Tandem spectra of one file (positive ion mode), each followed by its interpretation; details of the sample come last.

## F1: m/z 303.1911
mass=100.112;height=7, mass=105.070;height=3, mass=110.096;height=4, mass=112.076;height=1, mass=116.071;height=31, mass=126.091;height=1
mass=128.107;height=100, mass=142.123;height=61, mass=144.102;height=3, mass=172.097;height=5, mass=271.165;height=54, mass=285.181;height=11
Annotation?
Likely formula C14H26N2O5 ([M+H]+, ion C14H27N2O5+). Retention 299 s.
Peak formulas, by exact mass: 100.112: C6H14N+; 110.096: C7H12N+; 116.071: C5H10NO2+; 128.107: C7H14NO+; 142.123: C8H16NO+; 172.097: C8H14NO3+; 271.165: C13H23N2O4+; 285.181: C14H25N2O4+

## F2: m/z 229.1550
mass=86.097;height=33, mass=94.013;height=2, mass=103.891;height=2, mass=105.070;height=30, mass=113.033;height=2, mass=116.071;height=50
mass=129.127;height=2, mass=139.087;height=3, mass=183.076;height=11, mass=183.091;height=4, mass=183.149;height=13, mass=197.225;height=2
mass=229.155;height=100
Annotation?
Composition C11H21N2O3+; not identified further. Class: Carboxylic acids and derivatives. Retention 300 s.
Peak formulas, by exact mass: 86.097: C5H12N+; 105.070: C8H9+; 116.071: C5H10NO2+; 129.127: C8H17O+; 139.087: C7H11N2O+; 183.149: C10H19N2O+; 229.155: precursor

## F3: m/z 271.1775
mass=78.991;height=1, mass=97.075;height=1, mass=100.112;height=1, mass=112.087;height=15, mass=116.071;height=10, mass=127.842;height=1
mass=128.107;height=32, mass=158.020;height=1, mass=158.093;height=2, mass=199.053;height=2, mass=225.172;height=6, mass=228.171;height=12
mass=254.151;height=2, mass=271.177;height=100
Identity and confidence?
Likely formula C12H22N4O3 ([M+H]+, ion C12H23N4O3+). Retention 303 s.
Peak formulas, by exact mass: 100.112: C6H14N+; 112.087: C5H10N3+; 116.071: C5H10NO2+; 128.107: C7H14NO+; 158.093: C6H12N3O2+; 225.172: C11H21N4O+; 228.171: C11H22N3O2+; 254.151: C12H20N3O3+; 271.177: precursor

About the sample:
MS platform: Q-Exactive
Preparation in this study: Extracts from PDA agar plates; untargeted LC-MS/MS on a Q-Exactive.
Run type: medium control
Medium: PDA agar
Project: Fusarium - Serratia Interaction
